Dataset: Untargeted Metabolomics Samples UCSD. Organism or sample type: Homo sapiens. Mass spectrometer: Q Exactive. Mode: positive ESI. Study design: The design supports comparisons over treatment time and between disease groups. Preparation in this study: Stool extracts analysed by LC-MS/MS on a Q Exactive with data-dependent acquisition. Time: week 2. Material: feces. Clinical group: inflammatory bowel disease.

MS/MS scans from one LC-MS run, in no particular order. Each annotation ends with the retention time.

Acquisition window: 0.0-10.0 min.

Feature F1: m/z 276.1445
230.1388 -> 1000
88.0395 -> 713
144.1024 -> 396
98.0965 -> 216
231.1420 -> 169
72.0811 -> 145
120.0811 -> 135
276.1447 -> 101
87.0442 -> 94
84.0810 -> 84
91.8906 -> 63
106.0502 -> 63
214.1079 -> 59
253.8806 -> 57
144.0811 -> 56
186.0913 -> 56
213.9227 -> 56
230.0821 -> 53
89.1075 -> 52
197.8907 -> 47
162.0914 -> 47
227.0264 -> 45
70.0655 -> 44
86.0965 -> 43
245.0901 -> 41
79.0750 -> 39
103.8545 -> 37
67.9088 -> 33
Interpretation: Likely formula C12H21NO6 ([M+H]+, ion C12H22NO6+). Class: Carboxylic acids and derivatives. Confidence 0.94. tR 1.8 min.
Annotated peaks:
276.1447 precursor
230.1388 C11H20NO4+ (CH2O2 lost)
214.1079 C10H16NO4+ (C2H6O2 lost)
186.0913 C12H12NO+ (H10O5 lost)
162.0914 C10H12NO+
144.1024 C7H14NO2+
144.0811 C10H10N+
120.0811 C8H10N+
106.0502 C3H8NO3+
98.0965 C6H12N+
88.0395 C3H6NO2+
87.0442 C4H7O2+
86.0965 C5H12N+
84.0810 C5H10N+
72.0811 C4H10N+
70.0655 C4H8N+

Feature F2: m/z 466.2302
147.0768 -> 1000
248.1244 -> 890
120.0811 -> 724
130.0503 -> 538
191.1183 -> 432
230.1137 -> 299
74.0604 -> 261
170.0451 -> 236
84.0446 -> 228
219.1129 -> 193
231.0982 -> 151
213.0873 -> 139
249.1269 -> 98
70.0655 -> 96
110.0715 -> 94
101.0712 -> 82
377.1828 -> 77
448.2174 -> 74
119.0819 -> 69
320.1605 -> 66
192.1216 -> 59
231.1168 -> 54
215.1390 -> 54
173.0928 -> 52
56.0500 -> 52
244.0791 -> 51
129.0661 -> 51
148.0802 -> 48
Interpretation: Likely formula C21H31N5O7 ([M+H]+, ion C21H32N5O7+). Class: Polypeptides. Confidence 0.99. tR 0.8 min.
Annotated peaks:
377.1828 C18H25N4O5+ (C3H7NO2 lost)
320.1605 C16H22N3O4+
248.1244 C9H18N3O5+
231.0982 C9H15N2O5+
230.1137 C9H16N3O4+
219.1129 C12H15N2O2+
215.1390 C10H19N2O3+
213.0873 C9H13N2O4+
191.1183 C11H15N2O+
173.0928 C7H13N2O3+
170.0451 C7H8NO4+
147.0768 C5H11N2O3+
130.0503 C5H8NO3+
129.0661 C5H9N2O2+
120.0811 C8H10N+
119.0819 C4H11N2O2+
110.0715 C5H8N3+
101.0712 C4H9N2O+
84.0446 C4H6NO+
74.0604 C3H8NO+
70.0655 C4H8N+
56.0500 C3H6N+
Chance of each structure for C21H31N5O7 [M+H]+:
CC(N)C(=O)NC(Cc1ccccc1)C(=O)NC(C(=O)NC(CCC(N)=O)C(=O)O)C(C)O (in silico), p=0.09
CC(NC(=O)C(N)Cc1ccccc1)C(=O)NC(C(=O)NC(CCC(N)=O)C(=O)O)C(C)O (in silico), p=0.05
not listed, p=0.86

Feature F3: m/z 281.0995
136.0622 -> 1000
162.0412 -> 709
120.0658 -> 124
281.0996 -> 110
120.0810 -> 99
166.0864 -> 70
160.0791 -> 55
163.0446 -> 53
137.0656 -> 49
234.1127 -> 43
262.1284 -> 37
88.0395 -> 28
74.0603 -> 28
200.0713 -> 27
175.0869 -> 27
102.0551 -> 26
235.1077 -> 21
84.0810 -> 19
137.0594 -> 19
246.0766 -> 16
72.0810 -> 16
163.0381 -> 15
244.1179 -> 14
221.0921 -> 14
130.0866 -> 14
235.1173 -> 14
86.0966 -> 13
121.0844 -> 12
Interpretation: Likely formula C10H12N6O4 ([M+H]+, ion C10H13N6O4+). Confidence 0.99. tR 1.1 min.
Annotated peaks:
281.0996 precursor
162.0412 C6H4N5O+
136.0622 C5H6N5+
120.0658 C4H10NO3+
Chance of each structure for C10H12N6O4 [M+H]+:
3-hydroxy-2-(7H-purin-6-ylcarbamoylamino)butanoic acid, CC(O)C(NC(=O)Nc1ncnc2nc[nH]c12)C(=O)O, p=0.47
not listed, p=0.53

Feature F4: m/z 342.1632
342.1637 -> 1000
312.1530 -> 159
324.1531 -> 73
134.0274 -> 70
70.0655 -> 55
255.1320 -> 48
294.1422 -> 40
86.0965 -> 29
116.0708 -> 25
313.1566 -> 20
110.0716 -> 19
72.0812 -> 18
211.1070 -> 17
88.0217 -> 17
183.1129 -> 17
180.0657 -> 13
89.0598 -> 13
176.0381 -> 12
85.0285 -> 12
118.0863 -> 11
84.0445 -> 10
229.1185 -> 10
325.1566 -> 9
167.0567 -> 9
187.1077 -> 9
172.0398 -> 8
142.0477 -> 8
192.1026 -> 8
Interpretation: Likely formula C13H25N3O6 ([M+Na]+, ion C13H25N3NaO6+). Confidence 0.95. tR 1.0 min.
Annotated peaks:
342.1637 precursor
324.1531 C13H23N3NaO5+ (H2O lost)
312.1530 C12H23N3NaO5+ (CH2O lost)
294.1422 C12H21N3NaO4+ (CH4O2 lost)
255.1320 C10H20N2NaO4+ (C3H5NO2 lost)
229.1185 C10H17N2O4+
192.1026 C11H14NO2+
187.1077 C8H15N2O3+
183.1129 C9H15N2O2+
180.0657 C9H10NO3+
172.0398 C10H6NO2+
142.0477 C4H9NNaO3+
118.0863 C5H12NO2+
116.0708 C5H10NO2+
110.0716 C5H8N3+
89.0598 C4H9O2+
86.0965 C5H12N+
85.0285 C4H5O2+
84.0445 C4H6NO+
72.0812 C4H10N+
70.0655 C4H8N+

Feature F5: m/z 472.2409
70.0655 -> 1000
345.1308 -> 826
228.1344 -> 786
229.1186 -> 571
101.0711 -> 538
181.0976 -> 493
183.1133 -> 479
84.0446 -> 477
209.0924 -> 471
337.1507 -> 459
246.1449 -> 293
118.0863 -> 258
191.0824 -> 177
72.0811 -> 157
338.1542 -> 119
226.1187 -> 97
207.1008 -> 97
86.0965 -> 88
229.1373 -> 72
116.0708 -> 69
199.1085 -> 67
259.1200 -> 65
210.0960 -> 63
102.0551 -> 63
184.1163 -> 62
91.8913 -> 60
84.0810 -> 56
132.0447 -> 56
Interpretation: Likely formula C20H33N5O8 ([M+H]+, ion C20H34N5O8+). Confidence 0.98. tR 1.2 min.
Annotated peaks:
345.1308 C14H21N2O8+
337.1507 C15H21N4O5+
259.1200 C13H15N4O2+
246.1449 C10H20N3O4+
229.1186 C10H17N2O4+
228.1344 C10H18N3O3+
226.1187 C10H16N3O3+
209.0924 C10H13N2O3+
199.1085 C9H15N2O3+
191.0824 C10H11N2O2+
183.1133 C9H15N2O2+
181.0976 C9H13N2O2+
132.0447 C8H6NO+
118.0863 C5H12NO2+
116.0708 C5H10NO2+
102.0551 C4H8NO2+
101.0711 C4H9N2O+
86.0965 C5H12N+
84.0810 C5H10N+
84.0446 C4H6NO+
72.0811 C4H10N+
70.0655 C4H8N+
Chance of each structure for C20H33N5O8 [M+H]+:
CC(C)C(NC(=O)C(CCC(N)=O)NC(=O)C1CCCN1C(=O)C(N)CCC(=O)O)C(=O)O (in silico), p=0.17
not listed, p=0.83

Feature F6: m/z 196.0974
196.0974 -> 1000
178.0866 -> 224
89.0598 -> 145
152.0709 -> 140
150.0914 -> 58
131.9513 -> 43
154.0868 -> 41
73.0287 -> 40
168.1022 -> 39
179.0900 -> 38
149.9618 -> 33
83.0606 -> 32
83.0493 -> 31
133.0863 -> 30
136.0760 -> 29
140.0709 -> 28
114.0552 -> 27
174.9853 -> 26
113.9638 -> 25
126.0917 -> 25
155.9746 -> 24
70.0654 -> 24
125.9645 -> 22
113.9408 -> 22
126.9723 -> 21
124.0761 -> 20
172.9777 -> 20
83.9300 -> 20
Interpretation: Composition C10H14NO3+; not identified further. Confidence 0.97. tR 1.3 min.
Annotated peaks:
196.0974 precursor
178.0866 C10H12NO2+ (H2O lost)
168.1022 C9H14NO2+ (CO lost)
154.0868 C8H12NO2+ (C2H2O lost)
152.0709 C8H10NO2+ (C2H4O lost)
150.0914 C9H12NO+ (CH2O2 lost)
140.0709 C7H10NO2+ (C3H4O lost)
136.0760 C8H10NO+ (C2H4O2 lost)
126.0917 C7H12NO+ (C3H2O2 lost)
124.0761 C7H10NO+ (C3H4O2 lost)
114.0552 C5H8NO2+ (C5H6O lost)
89.0598 C4H9O2+
83.0493 C5H7O+
73.0287 C3H5O2+
70.0654 C4H8N+

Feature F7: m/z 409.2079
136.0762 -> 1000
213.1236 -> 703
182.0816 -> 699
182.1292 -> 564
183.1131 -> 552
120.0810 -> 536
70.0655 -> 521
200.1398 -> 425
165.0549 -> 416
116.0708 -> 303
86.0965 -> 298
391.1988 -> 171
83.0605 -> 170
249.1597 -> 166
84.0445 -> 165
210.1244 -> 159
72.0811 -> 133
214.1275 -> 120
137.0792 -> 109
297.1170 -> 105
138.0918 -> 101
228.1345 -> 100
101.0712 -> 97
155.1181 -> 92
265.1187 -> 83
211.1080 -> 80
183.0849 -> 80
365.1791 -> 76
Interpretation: Likely formula C19H28N4O6 ([M+H]+, ion C19H29N4O6+). Confidence 0.97. tR 1.2 min.
Annotated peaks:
391.1988 C19H27N4O5+ (H2O lost)
265.1187 C13H17N2O4+
249.1597 C14H21N2O2+
228.1345 C10H18N3O3+
213.1236 C10H17N2O3+
211.1080 C10H15N2O3+
210.1244 C10H16N3O2+
200.1398 C9H18N3O2+
183.1131 C9H15N2O2+
182.1292 C9H16N3O+
182.0816 C9H12NO3+
165.0549 C9H9O3+
155.1181 C8H15N2O+
138.0918 C8H12NO+
136.0762 C8H10NO+
120.0810 C8H10N+
116.0708 C5H10NO2+
101.0712 C4H9N2O+
86.0965 C5H12N+
84.0445 C4H6NO+
83.0605 C4H7N2+
72.0811 C4H10N+
70.0655 C4H8N+
Chance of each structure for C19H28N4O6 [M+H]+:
Gln-Val-Tyr, CC(C)C(NC(=O)C(N)CCC(N)=O)C(=O)NC(Cc1ccc(O)cc1)C(=O)O, p=0.44
not listed, p=0.56

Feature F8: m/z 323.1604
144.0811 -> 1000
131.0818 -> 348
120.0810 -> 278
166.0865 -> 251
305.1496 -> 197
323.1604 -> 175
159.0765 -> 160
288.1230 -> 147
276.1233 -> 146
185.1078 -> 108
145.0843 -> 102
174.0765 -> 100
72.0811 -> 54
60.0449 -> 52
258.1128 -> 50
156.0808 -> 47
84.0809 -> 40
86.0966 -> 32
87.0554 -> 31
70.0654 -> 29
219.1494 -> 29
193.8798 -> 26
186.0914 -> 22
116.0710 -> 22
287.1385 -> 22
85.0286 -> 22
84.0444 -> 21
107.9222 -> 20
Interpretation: Likely formula C16H22N2O5 ([M+H]+, ion C16H23N2O5+). Confidence 0.97. tR 1.5 min.
Annotated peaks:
323.1604 precursor
305.1496 C16H21N2O4+ (H2O lost)
288.1230 C16H18NO4+ (H2O + NH3 lost)
276.1233 C15H18NO4+ (CH5NO lost)
258.1128 C15H16NO3+ (CH7NO2 lost)
185.1078 C12H13N2+
174.0765 C7H12NO4+
166.0865 C9H12NO2+
159.0765 C6H11N2O3+
156.0808 C11H10N+
144.0811 C10H10N+
131.0818 C5H11N2O2+
120.0810 C8H10N+
84.0809 C5H10N+
72.0811 C4H10N+
60.0449 C2H6NO+

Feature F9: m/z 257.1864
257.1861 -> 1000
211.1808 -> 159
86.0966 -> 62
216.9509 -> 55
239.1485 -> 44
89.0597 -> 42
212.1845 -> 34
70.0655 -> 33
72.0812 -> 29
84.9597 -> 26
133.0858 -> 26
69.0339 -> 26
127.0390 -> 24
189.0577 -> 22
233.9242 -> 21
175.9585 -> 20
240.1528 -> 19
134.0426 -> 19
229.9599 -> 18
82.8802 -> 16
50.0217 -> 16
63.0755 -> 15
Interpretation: Composition C13H25N2O3+; not identified further. Confidence 0.99. tR 1.5 min.
Annotated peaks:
257.1861 precursor
211.1808 C12H23N2O+ (CH2O2 lost)
127.0390 C6H7O3+
86.0966 C5H12N+
72.0812 C4H10N+
70.0655 C4H8N+
69.0339 C4H5O+

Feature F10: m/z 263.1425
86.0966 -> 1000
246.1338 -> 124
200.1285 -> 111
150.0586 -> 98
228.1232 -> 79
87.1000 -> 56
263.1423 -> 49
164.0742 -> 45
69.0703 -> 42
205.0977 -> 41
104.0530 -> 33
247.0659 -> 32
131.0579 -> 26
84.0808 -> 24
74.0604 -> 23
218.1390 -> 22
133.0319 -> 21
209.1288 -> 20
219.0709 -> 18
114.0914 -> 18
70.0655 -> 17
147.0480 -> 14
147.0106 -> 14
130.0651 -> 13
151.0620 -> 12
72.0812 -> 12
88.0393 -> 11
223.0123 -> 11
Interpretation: Likely formula C11H22N2O3S ([M+H]+, ion C11H23N2O3S+). Class: Carboxylic acids and derivatives. Confidence 0.94. tR 1.1 min.
Annotated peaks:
263.1423 precursor
200.1285 C10H18NO3+ (CH5NS lost)
164.0742 C6H14NO2S+ (C5H9NO lost)
150.0586 C5H12NO2S+
86.0966 C5H12N+
69.0703 C5H9+

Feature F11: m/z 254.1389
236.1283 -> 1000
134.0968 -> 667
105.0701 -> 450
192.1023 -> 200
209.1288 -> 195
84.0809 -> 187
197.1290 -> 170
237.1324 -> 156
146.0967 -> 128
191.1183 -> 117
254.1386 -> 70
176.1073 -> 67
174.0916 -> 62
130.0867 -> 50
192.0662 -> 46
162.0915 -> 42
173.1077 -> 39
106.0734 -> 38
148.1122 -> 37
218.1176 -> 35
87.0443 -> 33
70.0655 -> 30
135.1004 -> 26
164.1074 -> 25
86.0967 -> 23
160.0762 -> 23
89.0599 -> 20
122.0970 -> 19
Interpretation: Likely formula C13H19NO4 ([M+H]+, ion C13H20NO4+). Confidence 0.97. tR 1.1 min.
Annotated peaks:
254.1386 precursor
236.1283 C13H18NO3+ (H2O lost)
192.1023 C11H14NO2+ (C2H6O2 lost)
192.0662 C10H10NO3+ (C3H10O lost)
176.1073 C11H14NO+ (C2H6O3 lost)
174.0916 C11H12NO+ (C2H8O3 lost)
162.0915 C10H12NO+ (C3H8O3 lost)
146.0967 C10H12N+
134.0968 C9H12N+
130.0867 C6H12NO2+
105.0701 C8H9+
84.0809 C5H10N+

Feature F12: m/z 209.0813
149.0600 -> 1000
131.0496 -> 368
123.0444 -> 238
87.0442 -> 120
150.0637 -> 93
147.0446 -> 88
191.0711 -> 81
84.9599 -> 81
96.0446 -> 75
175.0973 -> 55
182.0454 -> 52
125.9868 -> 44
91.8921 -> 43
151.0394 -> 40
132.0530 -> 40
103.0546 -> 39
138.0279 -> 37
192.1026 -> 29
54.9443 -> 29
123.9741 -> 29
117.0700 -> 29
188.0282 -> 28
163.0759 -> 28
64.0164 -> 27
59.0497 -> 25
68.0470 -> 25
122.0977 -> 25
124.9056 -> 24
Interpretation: Composition C11H13O4+; not identified further. Confidence 1.00. tR 1.7 min.
Annotated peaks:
191.0711 C11H11O3+ (H2O lost)
151.0394 C8H7O3+ (C3H6O lost)
149.0600 C9H9O2+ (C2H4O2 lost)
147.0446 C9H7O2+ (C2H6O2 lost)
131.0496 C9H7O+ (C2H6O3 lost)
123.0444 C7H7O2+ (C4H6O2 lost)
87.0442 C4H7O2+
Chance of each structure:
5-(3,4-Dihydroxybenzyl)-4,5-dihydrofuran-2(3H)-one, O=C1CCC(Cc2ccc(O)c(O)c2)O1 as [M+H]+, p=0.30
4-Hydroxy-(3',4'-dihydroxyphenyl)-valeric acid, O=C(O)CCC(O)Cc1ccc(O)c(O)c1 as [M+H-H2O]+, p=0.11
not listed, p=0.59

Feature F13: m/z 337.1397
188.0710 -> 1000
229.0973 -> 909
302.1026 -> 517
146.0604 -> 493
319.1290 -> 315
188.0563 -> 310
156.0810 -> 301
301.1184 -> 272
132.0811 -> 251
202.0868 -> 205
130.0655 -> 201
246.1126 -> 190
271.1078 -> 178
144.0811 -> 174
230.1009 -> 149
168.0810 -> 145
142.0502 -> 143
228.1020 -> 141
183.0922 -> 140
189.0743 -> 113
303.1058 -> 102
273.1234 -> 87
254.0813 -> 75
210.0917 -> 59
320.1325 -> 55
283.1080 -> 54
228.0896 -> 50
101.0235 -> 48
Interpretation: Likely formula C16H20N2O6 ([M+H]+, ion C16H21N2O6+). Confidence 0.98. tR 1.2 min.
Annotated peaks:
319.1290 C16H19N2O5+ (H2O lost)
302.1026 C16H16NO5+ (H2O + NH3 lost)
301.1184 C16H17N2O4+ (2 H2O lost)
283.1080 C16H15N2O3+ (3 H2O lost)
273.1234 C15H17N2O3+ (CH2O2 + H2O lost)
271.1078 C15H15N2O3+ (CH6O3 lost)
254.0813 C15H12NO3+ (CH9NO3 lost)
246.1126 C14H16NO3+ (C2H5NO3 lost)
229.0973 C13H13N2O2+
228.1020 C14H14NO2+
210.0917 C14H12NO+
202.0868 C12H12NO2+
188.0710 C11H10NO2+
188.0563 C7H10NO5+
183.0922 C12H11N2+
168.0810 C12H10N+
156.0810 C11H10N+
146.0604 C9H8NO+
144.0811 C10H10N+
142.0502 C6H8NO3+
132.0811 C9H10N+
130.0655 C9H8N+
101.0235 C4H5O3+
Chance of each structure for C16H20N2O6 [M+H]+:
NC(Cc1cn(C2OCC(O)C(O)C2O)c2ccccc12)C(=O)O, p=0.08
NC(Cc1c(C2OCC(O)C(O)C2O)[nH]c2ccccc12)C(=O)O, p=0.08
NC(Cc1cn(C2OC(CO)C(O)C2O)c2ccccc12)C(=O)O (in silico), p=0.05
O=C(O)C1Cc2c([nH]c3ccccc23)C(C(O)C(O)C(O)CO)N1, p=0.05
not listed, p=0.74

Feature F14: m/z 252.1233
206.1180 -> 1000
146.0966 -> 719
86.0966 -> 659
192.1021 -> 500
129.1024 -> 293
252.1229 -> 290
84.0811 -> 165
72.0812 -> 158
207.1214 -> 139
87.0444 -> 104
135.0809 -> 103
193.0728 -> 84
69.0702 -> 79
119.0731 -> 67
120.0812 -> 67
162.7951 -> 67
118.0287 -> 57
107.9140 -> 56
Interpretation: Likely formula C13H17NO4 ([M+H]+, ion C13H18NO4+). Class: Carboxylic acids and derivatives. Confidence 0.96. tR 1.5 min.
Annotated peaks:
252.1229 precursor
206.1180 C12H16NO2+ (CH2O2 lost)
192.1021 C11H14NO2+ (C2H4O2 lost)
146.0966 C10H12N+
135.0809 C9H11O+
120.0812 C8H10N+
118.0287 C7H4NO+
87.0444 C4H7O2+
86.0966 C5H12N+
84.0811 C5H10N+
72.0812 C4H10N+
69.0702 C5H9+

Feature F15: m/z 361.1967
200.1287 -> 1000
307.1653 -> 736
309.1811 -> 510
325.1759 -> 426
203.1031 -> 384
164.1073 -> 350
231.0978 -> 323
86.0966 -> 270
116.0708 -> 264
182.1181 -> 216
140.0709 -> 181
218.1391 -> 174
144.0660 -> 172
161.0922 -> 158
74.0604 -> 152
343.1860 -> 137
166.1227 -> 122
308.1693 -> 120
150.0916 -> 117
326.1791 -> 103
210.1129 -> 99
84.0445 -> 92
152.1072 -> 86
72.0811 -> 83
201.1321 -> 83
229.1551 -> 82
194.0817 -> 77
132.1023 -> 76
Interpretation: Likely formula C16H28N2O7 ([M+H]+, ion C16H29N2O7+). Confidence 0.81. tR 1.2 min.
Annotated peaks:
343.1860 C16H27N2O6+ (H2O lost)
325.1759 C16H25N2O5+ (2 H2O lost)
307.1653 C16H23N2O4+ (3 H2O lost)
231.0978 C9H15N2O5+
229.1551 C11H21N2O3+
218.1391 C10H20NO4+
210.1129 C11H16NO3+
203.1031 C8H15N2O4+
200.1287 C10H18NO3+
194.0817 C10H12NO3+
182.1181 C10H16NO2+
166.1227 C10H16NO+
164.1073 C10H14NO+
161.0922 C6H13N2O3+
152.1072 C9H14NO+
150.0916 C9H12NO+
144.0660 C6H10NO3+
140.0709 C7H10NO2+
132.1023 C6H14NO2+
116.0708 C5H10NO2+
86.0966 C5H12N+
84.0445 C4H6NO+
74.0604 C3H8NO+
72.0811 C4H10N+

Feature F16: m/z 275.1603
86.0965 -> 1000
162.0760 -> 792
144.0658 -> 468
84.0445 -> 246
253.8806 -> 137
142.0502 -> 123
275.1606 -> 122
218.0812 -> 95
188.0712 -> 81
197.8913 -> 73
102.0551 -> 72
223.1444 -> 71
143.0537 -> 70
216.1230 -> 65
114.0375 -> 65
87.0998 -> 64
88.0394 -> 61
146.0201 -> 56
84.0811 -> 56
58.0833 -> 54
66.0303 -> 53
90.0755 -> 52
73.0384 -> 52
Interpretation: Likely formula C12H22N2O5 ([M+H]+, ion C12H23N2O5+). Class: Carboxylic acids and derivatives. Confidence 0.96. tR 1.6 min.
Annotated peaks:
275.1606 precursor
216.1230 C10H18NO4+ (C2H5NO lost)
162.0760 C6H12NO4+
144.0658 C6H10NO3+
142.0502 C6H8NO3+
102.0551 C4H8NO2+
88.0394 C3H6NO2+
86.0965 C5H12N+
84.0811 C5H10N+
84.0445 C4H6NO+
Chance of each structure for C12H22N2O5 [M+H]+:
COC(=O)C(CCC(=O)O)NC(=O)C(N)CC(C)C (in silico), p=0.11
not listed, p=0.89

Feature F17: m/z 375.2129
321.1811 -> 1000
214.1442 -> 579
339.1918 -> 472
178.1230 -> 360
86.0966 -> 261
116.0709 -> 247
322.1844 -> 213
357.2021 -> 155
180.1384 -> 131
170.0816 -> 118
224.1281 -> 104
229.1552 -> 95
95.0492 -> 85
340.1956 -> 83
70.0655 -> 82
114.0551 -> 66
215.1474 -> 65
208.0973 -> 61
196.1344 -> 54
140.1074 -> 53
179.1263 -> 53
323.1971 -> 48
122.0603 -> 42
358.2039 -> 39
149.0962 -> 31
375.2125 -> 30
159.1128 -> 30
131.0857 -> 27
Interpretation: Likely formula C17H30N2O7 ([M+H]+, ion C17H31N2O7+). Class: Carboxylic acids and derivatives. Confidence 0.96. tR 1.8 min.
Annotated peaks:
375.2125 precursor
357.2021 C17H29N2O6+ (H2O lost)
339.1918 C17H27N2O5+ (2 H2O lost)
321.1811 C17H25N2O4+ (3 H2O lost)
229.1552 C11H21N2O3+
224.1281 C12H18NO3+
214.1442 C11H20NO3+
196.1344 C11H18NO2+
180.1384 C11H18NO+
178.1230 C11H16NO+
170.0816 C8H12NO3+
140.1074 C8H14NO+
122.0603 C7H8NO+
116.0709 C5H10NO2+
114.0551 C5H8NO2+
95.0492 C6H7O+
86.0966 C5H12N+
70.0655 C4H8N+

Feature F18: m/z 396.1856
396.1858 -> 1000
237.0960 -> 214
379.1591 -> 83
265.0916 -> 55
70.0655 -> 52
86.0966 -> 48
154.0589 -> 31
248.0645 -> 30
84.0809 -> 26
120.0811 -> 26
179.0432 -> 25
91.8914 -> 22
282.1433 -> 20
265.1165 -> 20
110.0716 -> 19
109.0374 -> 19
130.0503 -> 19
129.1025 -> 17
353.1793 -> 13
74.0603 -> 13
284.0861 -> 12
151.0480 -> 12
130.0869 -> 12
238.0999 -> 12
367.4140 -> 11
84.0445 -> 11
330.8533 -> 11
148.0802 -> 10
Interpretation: Likely formula C15H27N5O6 ([M+Na]+, ion C15H27N5NaO6+). Confidence 0.96. tR 0.9 min.
Annotated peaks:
396.1858 precursor
379.1591 C15H24N4NaO6+ (NH3 lost)
353.1793 C14H26N4NaO5+ (HNCO lost)
284.0861 C9H15N3NaO6+
282.1433 C11H21N3NaO4+
265.1165 C11H18N2NaO4+
265.0916 C9H14N4NaO4+
248.0645 C9H11N3NaO4+
237.0960 C8H14N4NaO3+
179.0432 C6H8N2NaO3+
154.0589 C4H9N3NaO2+
151.0480 C5H8N2NaO2+
130.0869 C6H12NO2+
130.0503 C5H8NO3+
129.1025 C6H13N2O+
120.0811 C8H10N+
110.0716 C5H8N3+
109.0374 C3H6N2NaO+
86.0966 C5H12N+
84.0809 C5H10N+
84.0445 C4H6NO+
74.0603 C3H8NO+
70.0655 C4H8N+

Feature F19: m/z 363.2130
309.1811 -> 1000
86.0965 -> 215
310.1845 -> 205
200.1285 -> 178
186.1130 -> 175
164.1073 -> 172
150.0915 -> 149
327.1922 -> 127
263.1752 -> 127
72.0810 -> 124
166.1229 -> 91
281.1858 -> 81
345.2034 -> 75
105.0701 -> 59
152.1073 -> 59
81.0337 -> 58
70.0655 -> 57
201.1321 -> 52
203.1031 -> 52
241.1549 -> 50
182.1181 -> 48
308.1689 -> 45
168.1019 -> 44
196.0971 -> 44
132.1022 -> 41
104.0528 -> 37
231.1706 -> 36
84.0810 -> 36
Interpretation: Likely formula C16H30N2O7 ([M+H]+, ion C16H31N2O7+). Confidence 0.95. tR 1.2 min.
Annotated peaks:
345.2034 C16H29N2O6+ (H2O lost)
327.1922 C16H27N2O5+ (2 H2O lost)
309.1811 C16H25N2O4+ (3 H2O lost)
281.1858 C15H25N2O3+ (CH6O4 lost)
263.1752 C15H23N2O2+
241.1549 C12H21N2O3+
203.1031 C8H15N2O4+
200.1285 C10H18NO3+
196.0971 C10H14NO3+
186.1130 C9H16NO3+
182.1181 C10H16NO2+
168.1019 C9H14NO2+
166.1229 C10H16NO+
164.1073 C10H14NO+
152.1073 C9H14NO+
150.0915 C9H12NO+
132.1022 C6H14NO2+
105.0701 C8H9+
86.0965 C5H12N+
81.0337 C5H5O+
72.0810 C4H10N+
70.0655 C4H8N+

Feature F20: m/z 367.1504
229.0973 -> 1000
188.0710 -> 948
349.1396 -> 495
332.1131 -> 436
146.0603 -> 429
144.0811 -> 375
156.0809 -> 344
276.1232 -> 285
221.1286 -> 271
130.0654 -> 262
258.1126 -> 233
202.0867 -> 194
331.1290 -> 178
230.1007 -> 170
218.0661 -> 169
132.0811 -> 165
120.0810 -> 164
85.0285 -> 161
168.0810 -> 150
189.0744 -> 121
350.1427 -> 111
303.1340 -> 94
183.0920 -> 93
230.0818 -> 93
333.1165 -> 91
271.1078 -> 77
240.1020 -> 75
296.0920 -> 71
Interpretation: Formula C17H22N2O7, ion [M+H]+. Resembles 1-beta-D-Glucopyranosyl-L-tryptophan (NC(Cc1cn(C2OC(CO)C(O)C(O)C2O)c2ccccc12)C(=O)O) but not peak for peak; possibly an isomer. (Nucleoside and nucleotide analogues). tR 0.9 min.
Annotated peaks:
332.1131 C17H18NO6+ (H2O + NH3 lost)
303.1340 C16H19N2O4+ (CH2O2 + H2O lost)
276.1232 C15H18NO4+ (C2H5NO3 lost)
258.1126 C15H16NO3+
240.1020 C15H14NO2+
230.0818 C13H12NO3+
229.0973 C13H13N2O2+
218.0661 C8H12NO6+
202.0867 C12H12NO2+
188.0710 C11H10NO2+
183.0920 C12H11N2+
168.0810 C12H10N+
156.0809 C11H10N+
146.0603 C9H8NO+
144.0811 C10H10N+
132.0811 C9H10N+
130.0654 C9H8N+
85.0285 C4H5O2+
